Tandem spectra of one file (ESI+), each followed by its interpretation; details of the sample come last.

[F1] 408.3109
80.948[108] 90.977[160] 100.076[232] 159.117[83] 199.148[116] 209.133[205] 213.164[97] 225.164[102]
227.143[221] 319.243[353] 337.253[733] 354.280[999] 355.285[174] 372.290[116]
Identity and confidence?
Main product ions: 354.280 C24H36NO+, 337.253 C24H33O+, 319.243 C24H31+. Level 3: related to the [M+H]+ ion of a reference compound, CC(CCC(=O)OCCN)C1CCC2C3C(O)CC4CC(O)CCC4(C)C3CC(O)C12C, with -C2H4O (-44.0262 Da). So [M+H]+ of C24H41NO4. The scaffold is a hypothesis. RT = 4.5 min

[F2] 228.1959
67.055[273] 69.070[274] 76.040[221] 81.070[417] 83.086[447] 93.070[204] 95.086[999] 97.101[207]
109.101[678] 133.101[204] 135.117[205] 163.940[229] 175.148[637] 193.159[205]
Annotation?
Peaks explained: 109.101 C8H13+, 95.086 C7H11+. The ion is C13H26NO2+. Class: Fatty Acyls. (p = 1.00). RT = 4.6 min

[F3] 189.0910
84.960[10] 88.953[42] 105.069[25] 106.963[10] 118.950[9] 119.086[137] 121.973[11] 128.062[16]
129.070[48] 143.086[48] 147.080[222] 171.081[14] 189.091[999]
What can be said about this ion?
Fragment formulas: 147.080 C10H11O+, 143.086 C11H11+, 129.070 C10H9+, 119.086 C9H11+. The ion is C12H13O2+. (p = 1.00). RT = 4.6 min

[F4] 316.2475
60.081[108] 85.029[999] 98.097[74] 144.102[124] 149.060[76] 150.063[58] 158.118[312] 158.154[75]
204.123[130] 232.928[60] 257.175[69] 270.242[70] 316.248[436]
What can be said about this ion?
[M+H]+ of CAR 10:0, C17H33NO4 (rule-based lipid annotation). RT = 4.7 min

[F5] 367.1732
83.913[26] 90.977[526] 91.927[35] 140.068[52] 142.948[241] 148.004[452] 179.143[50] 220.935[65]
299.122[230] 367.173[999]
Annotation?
Unassigned. RT = 4.7 min

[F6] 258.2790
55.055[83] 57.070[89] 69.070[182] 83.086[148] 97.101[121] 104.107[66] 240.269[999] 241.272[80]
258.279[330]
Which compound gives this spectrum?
Main product ions: 240.269 C16H34N+, 97.101 C7H13+, 83.086 C6H11+, 69.070 C5H9+, 57.070 C4H9+, 55.055 C4H7+. C16H36NO+; most likely C16H35NO as [M+H]+. No structure assigned. (p = 0.99). RT = 4.7 min.
Structure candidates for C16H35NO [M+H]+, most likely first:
1-aminohexadecan-2-ol, CCCCCCCCCCCCCCC(O)CN, p=22%
CCCCCCCCCCCCC(O)CCCN (in silico), p=3%
not listed, p=75%

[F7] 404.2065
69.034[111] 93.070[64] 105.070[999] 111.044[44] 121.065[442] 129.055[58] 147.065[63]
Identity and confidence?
Peaks explained: 147.065 C6H11O4+, 129.055 C6H9O3+, 121.065 C8H9O+, 105.070 C8H9+, 93.070 C7H9+, 69.034 C4H5O+. C22H30NO6+; most likely C22H26O6 as [M+NH4]+. No structure assigned. (p = 0.98). RT = 4.9 min.
Structure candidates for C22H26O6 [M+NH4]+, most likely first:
Cc1ccc(C2OC3COC(c4ccc(C)cc4)OC3C(C(O)CO)O2)cc1, p=47%
Cc1ccc(C2OCC(C(O)C(O)C3COC(c4ccc(C)cc4)O3)O2)cc1, p=9%
Cc1ccccc1C1OC2COC(c3ccccc3C)OC2C(C(O)CO)O1, p=4%
Cc1ccc(C2OCC(C3OC(c4ccc(C)cc4)OC3C(O)CO)O2)cc1, p=3%
not listed, p=37%

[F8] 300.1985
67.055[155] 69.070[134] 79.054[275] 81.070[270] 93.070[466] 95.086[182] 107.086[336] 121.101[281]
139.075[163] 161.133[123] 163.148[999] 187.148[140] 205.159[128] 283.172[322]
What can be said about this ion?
Assigned ions: 283.172 C16H27O2S+, 163.148 C12H19+, 121.101 C9H13+, 107.086 C8H11+, 93.070 C7H9+, 79.054 C6H7+. The ion is C16H30NO2S+. (p = 0.93). RT = 4.9 min

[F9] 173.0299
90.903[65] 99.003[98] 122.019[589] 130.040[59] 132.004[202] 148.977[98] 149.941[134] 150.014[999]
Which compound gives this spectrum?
No annotation. RT = 4.9 min

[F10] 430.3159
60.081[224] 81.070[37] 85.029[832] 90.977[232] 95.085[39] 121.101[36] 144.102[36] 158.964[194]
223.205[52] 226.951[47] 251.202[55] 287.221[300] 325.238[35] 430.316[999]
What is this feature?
Fragments: 287.221 C16H31O4+, 85.029 C4H5O2+, 60.081 C3H10N+. CAR 16:1;O2, C23H43NO6, [M+H]+; acylcarnitine by its class-specific fragments. RT = 5.0 min

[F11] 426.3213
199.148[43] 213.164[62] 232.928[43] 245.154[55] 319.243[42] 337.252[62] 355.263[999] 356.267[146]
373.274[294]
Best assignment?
cholic acid, C24H40O5, [M+NH4]+, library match (level 2). SMILES CC(CCC(=O)O)C1CCC2C3C(O)CC4CC(O)CCC4(C)C3CC(O)C12C. RT = 5.0 min

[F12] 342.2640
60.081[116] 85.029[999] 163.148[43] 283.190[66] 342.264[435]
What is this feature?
Peaks explained: 85.029 C4H5O2+, 60.081 C3H10N+. Level 3: CAR 12:1 | C19H35NO4 | [M+H]+. RT = 5.0 min
